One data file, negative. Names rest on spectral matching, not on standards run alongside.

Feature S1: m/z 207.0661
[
  {192.043, 100} (C10H8O4-•)
  {133.030, 33} (C8H5O2- (C3H6O2 lost))
  {207.066, 21} (C11H11O4- (precursor))
  {177.019, 11} (C9H5O4- (C2H6 lost))
]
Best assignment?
Methyl ferulate, C11H12O4, [M-H]-, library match (level 2). SMILES COC(=O)C=Cc1ccc(O)c(OC)c1. CE 27.5.

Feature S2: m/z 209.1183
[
  {59.014, 100} (C2H3O2- acetate or sugar cross-ring ion)
  {209.118, 20} (C12H17O3- (precursor))
  {121.030, 5}
  {109.066, 5} (C7H9O-)
]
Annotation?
Level 2: Jasmonic acid | C12H18O3 | [M-H]- | CCC=CCC1C(=O)CCC1CC(=O)O. CE 27.5.

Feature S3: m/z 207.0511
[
  {117.019, 100} (C4H5O4- (C3H6O3 lost))
  {59.014, 29} (C2H3O2-)
  {71.014, 7} (C3H3O2-)
  {89.025, 6} (C3H5O3-)
  {207.051, 6} (C7H11O7- (precursor))
  {58.006, 4}
]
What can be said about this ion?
Ion C7H11O7-, likely [M-H]- of C7H12O7; structure open. Estimated probability 0.97. CE 27.5.
Candidates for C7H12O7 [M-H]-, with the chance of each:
- 2,4,5,6,7-pentahydroxy-3-oxoheptanal, O=CC(O)C(=O)C(O)C(O)C(O)CO: 0.11
- something else: 0.89

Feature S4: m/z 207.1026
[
  {109.066, 100} (C7H9O- (C5H6O2 lost))
  {207.103, 65} (C12H15O3- (precursor))
  {163.113, 41} (C11H15O- (CO2 lost))
  {59.014, 38} (C2H3O2-)
  {135.082, 14} (C9H11O- (C3H4O2 lost))
  {192.043, 10}
  {81.035, 9} (C5H5O-)
  {83.050, 8} (C5H7O-)
  {135.008, 6}
  {97.029, 6} (C5H5O2-)
  {91.019, 6}
  {178.999, 6}
  {177.019, 5}
  {121.066, 5} (C8H9O- (C4H6O2 lost))
  {163.004, 5}
  {80.917, 5}
  {161.097, 5} (C11H13O- (CH2O2 lost))
]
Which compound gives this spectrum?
The ion is C12H15O3-. Estimated probability 1.00. CE 27.5.

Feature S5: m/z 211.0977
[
  {167.108, 100} (C10H15O2- (CO2 lost))
  {59.014, 9} (C2H3O2-)
  {149.097, 9} (C10H13O- (CH2O3 lost))
  {183.139, 7}
]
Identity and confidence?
Ion C11H15O4-, likely [M-H]- of C11H16O4; structure open. Estimated probability 0.99. CE 27.5.

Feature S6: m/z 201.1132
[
  {201.113, 100} (C10H17O4- (precursor))
  {59.014, 33} (C2H3O2-)
  {183.103, 32} (C10H15O3- (H2O lost))
  {72.993, 22} (C2HO3-)
  {155.108, 9} (C9H15O2- (CH2O2 lost))
  {125.097, 5} (C8H13O- (C2H4O3 lost))
  {141.931, 4}
  {139.113, 3} (C9H15O- (CH2O3 lost))
  {127.113, 3} (C8H15O- (C2H2O3 lost))
  {57.034, 3} (C3H5O-)
  {99.926, 3}
  {73.029, 2} (C3H5O2-)
  {107.087, 1} (C8H11- (C2H6O4 lost))
  {109.102, 1} (C8H13- (C2H4O4 lost))
  {199.097, 1}
  {165.092, 1} (C10H13O2- (2 H2O lost))
]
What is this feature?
The ion is C10H17O4-. Estimated probability 1.00. CE 27.5.

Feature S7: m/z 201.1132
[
  {201.113, 100} (C10H17O4- (precursor))
  {183.103, 16} (C10H15O3- (H2O lost))
  {59.014, 11} (C2H3O2-)
  {87.045, 9} (C4H7O2-)
  {127.113, 8} (C8H15O- (C2H2O3 lost))
  {139.113, 7} (C9H15O- (CH2O3 lost))
  {125.097, 7} (C8H13O- (C2H4O3 lost))
  {71.050, 6} (C4H7O-)
  {165.092, 6} (C10H13O2- (2 H2O lost))
  {57.034, 5} (C3H5O-)
  {113.025, 5} (C5H5O3- (C5H12O lost))
  {155.108, 5} (C9H15O2- (CH2O2 lost))
  {171.103, 4} (C9H15O3- (CH2O lost))
  {131.035, 4} (C5H7O4- (C5H10 lost))
  {199.097, 4}
  {58.006, 3}
  {121.102, 3} (C9H13- (CH4O4 lost))
  {96.960, 2}
  {69.035, 2} (C4H5O-)
  {85.029, 2} (C4H5O2-)
  {137.097, 2} (C9H13O- (CH2O2 + H2O lost))
  {71.014, 1} (C3H3O2-)
]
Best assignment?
The ion is C10H17O4-. Estimated probability 1.00. CE 27.5.

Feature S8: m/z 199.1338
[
  {199.134, 100} (C11H19O3- (precursor))
  {181.123, 21} (C11H17O2- (H2O lost))
  {169.123, 5} (C10H17O2- (CH2O lost))
  {197.118, 2}
]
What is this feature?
The ion is C11H19O3-. Estimated probability 1.00. CE 27.5.

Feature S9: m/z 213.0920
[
  {101.040, 100} (C8H5-)
  {169.102, 86} (C13H13- (CO2 lost))
  {213.092, 79} (C14H13O2- (precursor))
  {195.138, 17}
  {183.139, 14}
  {169.124, 9}
  {123.056, 6}
  {177.903, 6}
  {59.014, 5} (C2H3O2-)
]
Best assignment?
Ion C14H13O2-, likely [M-H]- of C14H14O2; structure open. Estimated probability 0.95. CE 27.5.

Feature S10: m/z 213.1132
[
  {213.113, 100} (C11H17O4- (precursor))
  {139.113, 60} (C9H15O- (C2H2O3 lost))
  {123.082, 34} (C8H11O- (C3H6O3 lost))
  {151.113, 11} (C10H15O- (CH2O3 lost))
  {185.118, 8} (C10H17O3- (CO lost))
  {137.097, 7} (C9H13O- (C2H4O3 lost))
  {169.124, 6} (C10H17O2- (CO2 lost))
  {125.097, 6} (C8H13O- (C3H4O3 lost))
  {57.034, 4} (C3H5O-)
  {167.108, 4} (C10H15O2- (CH2O2 lost))
  {59.014, 3} (C2H3O2-)
]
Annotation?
The ion is C11H17O4-. Estimated probability 1.00. CE 27.5.

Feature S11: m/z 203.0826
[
  {116.051, 100} (C8H6N- from *c1c[nH]c2ccccc12)
  {203.083, 72} (C11H11N2O2- (precursor))
  {74.025, 38} (C2H4NO2- glycinate)
  {142.066, 26} (C10H8N- (CH3NO2 lost))
  {72.009, 19} (C2H2NO2-)
  {159.093, 18} (C10H11N2- (CO2 lost))
]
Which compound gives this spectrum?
Level 2: Tryptophan | C11H12N2O2 | [M-H]- | NC(Cc1c[nH]c2ccccc12)C(=O)O Stereochemistry is not determined. CE 27.5.

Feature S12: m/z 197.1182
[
  {197.118, 100} (C11H17O3- (precursor))
  {169.123, 16} (C10H17O2- (CO lost))
  {162.839, 7}
  {153.129, 3} (C10H17O- (CO2 lost))
  {160.842, 3}
  {179.108, 2} (C11H15O2- (H2O lost))
  {69.034, 2} (C4H5O-)
  {83.050, 1} (C5H7O-)
  {153.092, 1} (C9H13O2- (C2H4O lost))
  {167.994, 1}
  {182.022, 1}
  {141.092, 1} (C8H13O2- (C3H4O lost))
  {183.017, 1}
  {126.905, 1}
]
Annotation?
The ion is C11H17O3-. Estimated probability 1.00. CE 27.5.

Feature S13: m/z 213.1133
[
  {213.113, 100} (C11H17O4- (precursor))
  {185.118, 84} (C10H17O3- (CO lost))
  {195.103, 14} (C11H15O3- (H2O lost))
  {169.124, 7} (C10H17O2- (CO2 lost))
]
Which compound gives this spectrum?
The ion is C11H17O4-. Estimated probability 1.00. CE 27.5.

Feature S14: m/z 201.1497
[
  {201.150, 100} (C11H21O3- (precursor))
  {155.144, 5} (C10H19O- (CH2O2 lost))
  {59.014, 2} (C2H3O2-)
  {183.139, 2} (C11H19O2- (H2O lost))
  {141.932, 1}
  {199.134, 1}
  {99.926, 1}
]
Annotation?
The ion is C11H21O3-. Estimated probability 1.00. CE 27.5.

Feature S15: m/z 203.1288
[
  {203.129, 100} (C10H19O4- (precursor))
  {59.014, 7} (C2H3O2-)
  {99.082, 5} (C6H11O-)
  {185.118, 5} (C10H17O3- (H2O lost))
  {201.114, 4}
  {174.992, 3}
  {57.034, 3} (C3H5O-)
  {127.113, 2} (C8H15O- (C2H4O3 lost))
  {143.071, 1} (C7H11O3- (C3H8O lost))
  {157.124, 1} (C9H17O2- (CH2O2 lost))
  {97.066, 1} (C6H9O-)
  {160.977, 1}
  {87.045, 1} (C4H7O2-)
  {139.113, 1} (C9H15O- (CH2O2 + H2O lost))
  {132.982, 1}
  {155.107, 1} (C9H15O2- (CH4O2 lost))
  {167.108, 1} (C10H15O2- (2 H2O lost))
]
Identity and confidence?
The ion is C10H19O4-. Estimated probability 1.00. CE 27.5.

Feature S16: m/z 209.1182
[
  {59.014, 100} (C2H3O2- acetate or sugar cross-ring ion)
  {209.118, 17} (C12H17O3- (precursor))
  {121.030, 6}
  {165.128, 4} (C11H17O- (CO2 lost))
]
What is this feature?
C12H18O3, seen as [M-H]-. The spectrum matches Jasmonic acid, C1(CC(=O)O)CCC(=O)C1CC=CCC (MSI level 2). Regioisomers cannot be ruled out by MS2. CE 27.5.

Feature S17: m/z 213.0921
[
  {213.092, 100} (C14H13O2- (precursor))
  {198.068, 18} (C13H10O2-•)
  {145.029, 10} (C9H5O2- (C5H8 lost))
  {158.037, 9} (C10H6O2-•)
  {197.061, 8} (C13H9O2- (CH4 lost))
  {190.027, 5}
  {211.076, 2}
  {185.118, 1}
]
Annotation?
Ion C14H13O2-, likely [M-H]- of C14H14O2; structure open. Estimated probability 1.00. CE 27.5.
Candidates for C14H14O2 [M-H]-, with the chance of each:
- CC(C)=CCC1=C(O)c2ccccc2C1=O (in silico): 0.20
- 2,2-dimethyl-3,4-dihydroindeno[1,2-b]pyran-5-one, CC1(C)CCC2=C(O1)c1ccccc1C2=O: 0.06
- something else: 0.74

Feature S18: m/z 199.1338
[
  {199.134, 100} (C11H19O3- (precursor))
  {127.113, 3} (C8H15O- (C3H4O2 lost))
  {125.098, 1} (C8H13O- (C3H6O2 lost))
  {197.118, 1}
  {154.955, 1}
  {153.128, 1} (C10H17O- (CH2O2 lost))
  {127.932, 1}
  {181.123, 1} (C11H17O2- (H2O lost))
  {71.050, 1} (C4H7O-)
  {155.144, 1} (C10H19O- (CO2 lost))
  {163.113, 1} (C11H15O- (2 H2O lost))
]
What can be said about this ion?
The ion is C11H19O3-. Estimated probability 1.00. CE 27.5.

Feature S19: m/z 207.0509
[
  {117.019, 100} (C4H5O4- (C3H6O3 lost))
  {59.014, 43} (C2H3O2-)
  {133.014, 9} (C4H5O5- (C3H6O2 lost))
  {71.014, 9} (C3H3O2-)
  {89.024, 7} (C3H5O3-)
  {207.051, 5} (C7H11O7- (precursor))
  {73.029, 5} (C3H5O2-)
  {115.004, 5} (C4H3O4- (C3H8O3 lost))
  {58.006, 4}
]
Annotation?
Ion C7H11O7-, likely [M-H]- of C7H12O7; structure open. Estimated probability 0.96. CE 27.5.
Candidates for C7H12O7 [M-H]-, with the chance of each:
- 4-o-methyl-alpha-glucuronic acid, COC1C(C(=O)O)OC(O)C(O)C1O: 0.13
- 1,2,5,6,7-pentahydroxyheptane-3,4-dione, O=C(C(=O)C(O)C(O)CO)C(O)CO: 0.07
- 2-Keto-gulonic Acid Methyl Ester, COC(=O)C(=O)C(O)C(O)C(O)CO: 0.07
- COC(=O)C1(O)OCC(O)C(O)C1O: 0.06
- something else: 0.67

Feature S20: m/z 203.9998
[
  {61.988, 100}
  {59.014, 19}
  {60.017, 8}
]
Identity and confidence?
Unassigned. CE 27.5.

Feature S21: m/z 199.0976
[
  {155.108, 100} (C9H15O2- (CO2 lost))
  {199.098, 13} (C10H15O4- (precursor))
  {137.097, 9} (C9H13O- (CH2O3 lost))
]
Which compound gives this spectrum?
The ion is C10H15O4-. Estimated probability 1.00. CE 27.5.

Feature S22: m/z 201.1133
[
  {201.113, 100} (C10H17O4- (precursor))
  {139.113, 93} (C9H15O- (CH2O3 lost))
  {183.103, 48} (C10H15O3- (H2O lost))
  {57.035, 6} (C3H5O-)
  {111.081, 5} (C7H11O- (C3H6O3 lost))
]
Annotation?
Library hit: Sebacic acid; C10H18O4; [M-H]-; O=C(O)CCCCCCCCC(=O)O. CE 27.5.

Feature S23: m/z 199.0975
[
  {155.108, 100} (C9H15O2- (CO2 lost))
  {199.098, 12} (C10H15O4- (precursor))
  {137.097, 8} (C9H13O- (CH2O3 lost))
]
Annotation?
The ion is C10H15O4-. Estimated probability 1.00. CE 27.5.

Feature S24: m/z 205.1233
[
  {205.123, 100} (C13H17O2- (precursor))
  {161.134, 22} (C12H17- (CO2 lost))
  {150.069, 21} (C9H10O2-•)
  {135.118, 4} (C10H15- (C3H2O2 lost))
  {93.071, 4} (C7H9-)
  {105.071, 3} (C8H9-)
  {73.050, 1}
]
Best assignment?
The ion is C13H17O2-. Estimated probability 1.00. CE 27.5.

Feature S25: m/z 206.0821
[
  {164.072, 100} (C9H10NO2- (C2H2O lost))
  {58.030, 49} (C2H4NO-)
  {206.082, 47} (C11H12NO3- (precursor))
  {147.045, 37} (C9H7O2- from *C(Cc1ccccc1)C(=O)O)
  {91.055, 20} (C7H7- from *Cc1ccccc1)
  {70.030, 14} (C3H4NO-)
  {72.009, 6} (C2H2NO2-)
  {59.014, 4}
]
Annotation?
Putatively N-acetylphenylalanine (C11H13NO3, [M-H]-): CC(=O)NC(Cc1ccccc1)C(=O)O. CE 27.5.

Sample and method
Study organism: Rostellularia procumbens
Mass spectrometer: Q Exactive
Project: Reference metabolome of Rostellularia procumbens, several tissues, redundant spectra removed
